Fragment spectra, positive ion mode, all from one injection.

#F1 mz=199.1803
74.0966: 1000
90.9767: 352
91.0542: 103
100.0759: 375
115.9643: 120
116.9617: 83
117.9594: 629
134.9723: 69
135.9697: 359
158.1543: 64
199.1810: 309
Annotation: Likely formula C11H22N2O ([M+H]+, ion C11H23N2O+). Class: Organic carbonic acids and derivatives. (p = 0.93). Elutes at 520 s.
Ranked candidates for C11H22N2O [M+H]+: 3-cyclohexyl-1,1-diethylurea, CCN(CC)C(=O)NC1CCCCC1 0.38; other 0.62
Peaks: 74.0966: C4H12N+ loss of C7H11NO; 91.0542: C7H7+ loss of C4H16N2O; 100.0759: C5H10NO+ loss of C6H13N; 158.1543: C9H20NO+ loss of C2H3N; 199.1810: C11H23N2O+ precursor

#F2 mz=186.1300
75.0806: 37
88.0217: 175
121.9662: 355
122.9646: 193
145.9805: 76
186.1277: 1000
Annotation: Unknown. Elutes at 495 s.

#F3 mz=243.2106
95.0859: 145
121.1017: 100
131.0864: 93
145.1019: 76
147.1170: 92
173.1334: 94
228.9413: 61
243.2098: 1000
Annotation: Composition C18H27+; not identified further. (p = 0.99). Elutes at 407 s.
Peaks: 95.0859: C7H11+ loss of C11H16; 121.1017: C9H13+ loss of C9H14; 131.0864: C10H11+ loss of C8H16; 145.1019: C11H13+ loss of C7H14; 147.1170: C11H15+ loss of C7H12; 173.1334: C13H17+ loss of C5H10; 243.2098: C18H27+ precursor

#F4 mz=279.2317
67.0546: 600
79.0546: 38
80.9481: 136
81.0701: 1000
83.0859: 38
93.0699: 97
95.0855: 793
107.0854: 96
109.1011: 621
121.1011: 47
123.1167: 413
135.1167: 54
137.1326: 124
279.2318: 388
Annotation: Composition C18H31O2+; not identified further. Class: Fatty Acyls. (p = 1.00). Elutes at 446 s.
Peaks: 67.0546: C5H7+; 81.0701: C6H9+ loss of C12H22O2; 93.0699: C7H9+ loss of C11H22O2; 95.0855: C7H11+ loss of C11H20O2; 107.0854: C8H11+ loss of C10H20O2; 109.1011: C8H13+ loss of C10H18O2; 121.1011: C9H13+ loss of C9H18O2; 123.1167: C9H15+ loss of C9H16O2; 135.1167: C10H15+ loss of C8H16O2; 137.1326: C10H17+ loss of C8H14O2; 279.2318: C18H31O2+ precursor

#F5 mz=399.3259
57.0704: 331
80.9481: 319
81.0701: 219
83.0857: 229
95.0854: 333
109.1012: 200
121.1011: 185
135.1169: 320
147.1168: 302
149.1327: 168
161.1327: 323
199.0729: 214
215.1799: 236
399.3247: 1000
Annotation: Composition C27H43O2+; not identified further. Class: Steroids and steroid derivatives. (p = 1.00). Elutes at 399 s.
Ranked candidates: 3beta,7beta-Dihydroxy-5beta-cholestan-26-oic acid, CC(CCCC(C)C1CCC2C3C(O)CC4CC(O)CCC4(C)C3CCC12C)C(=O)O as [M+H-2H2O]+ 0.20; 3-hydroxy-5-cholestenoic acid, CC(CCCC(C)C1CCC2C3CC=C4CC(O)CCC4(C)C3CCC12C)C(=O)O as [M+H-H2O]+ 0.20; other 0.60
Peaks: 57.0704: C4H9+; 81.0701: C6H9+; 83.0857: C6H11+; 95.0854: C7H11+; 109.1012: C8H13+; 121.1011: C9H13+; 135.1169: C10H15+; 147.1168: C11H15+; 149.1327: C11H17+; 161.1327: C12H17+; 215.1799: C16H23+ loss of C11H20O2; 399.3247: C27H43O2+ precursor

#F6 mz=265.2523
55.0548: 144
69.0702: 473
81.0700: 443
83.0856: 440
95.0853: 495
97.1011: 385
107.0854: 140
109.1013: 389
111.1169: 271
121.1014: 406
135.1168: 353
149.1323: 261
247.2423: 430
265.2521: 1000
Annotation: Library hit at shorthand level: FA 18:1 | C18H34O2 | [M+H-H2O]+. Double-bond position and branching are not determined. Class: fatty acid. Elutes at 411 s.
Peaks: 55.0548: C4H7+; 69.0702: C5H9+ loss of C13H24O; 81.0700: C6H9+ loss of C12H24O; 83.0856: C6H11+ loss of C12H22O; 95.0853: C7H11+ loss of C11H22O; 97.1011: C7H13+ loss of C11H20O; 107.0854: C8H11+ loss of C10H22O; 109.1013: C8H13+ loss of C10H20O; 111.1169: C8H15+ loss of C10H18O; 121.1014: C9H13+ loss of C9H20O; 135.1168: C10H15+ loss of C8H18O; 149.1323: C11H17+ loss of C7H16O; 247.2423: C18H31+ loss of H2O; 265.2521: C18H33O+ precursor

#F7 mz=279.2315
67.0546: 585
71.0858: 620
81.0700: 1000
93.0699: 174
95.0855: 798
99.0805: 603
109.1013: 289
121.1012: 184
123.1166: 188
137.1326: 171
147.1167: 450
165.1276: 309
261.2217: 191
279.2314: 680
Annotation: Composition C18H31O2+; not identified further. May be an in-source fragment. (p = 1.00). Elutes at 408 s.
Peaks: 67.0546: C5H7+; 71.0858: C5H11+; 81.0700: C6H9+ loss of C12H22O2; 93.0699: C7H9+ loss of C11H22O2; 95.0855: C7H11+ loss of C11H20O2; 99.0805: C6H11O+ loss of C12H20O; 109.1013: C8H13+ loss of C10H18O2; 121.1012: C9H13+ loss of C9H18O2; 123.1166: C9H15+ loss of C9H16O2; 137.1326: C10H17+ loss of C8H14O2; 147.1167: C11H15+ loss of C7H16O2; 165.1276: C11H17O+ loss of C7H14O; 261.2217: C18H29O+ loss of H2O; 279.2314: C18H31O2+ precursor

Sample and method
Organism or sample type: Rattus
Mass spectrometer: Q Exactive
Preparation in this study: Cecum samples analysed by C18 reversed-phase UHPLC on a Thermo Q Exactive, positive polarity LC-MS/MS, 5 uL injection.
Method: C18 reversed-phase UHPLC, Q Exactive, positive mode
Material: cecum
Project: SEED - Rat Cecum
MassIVE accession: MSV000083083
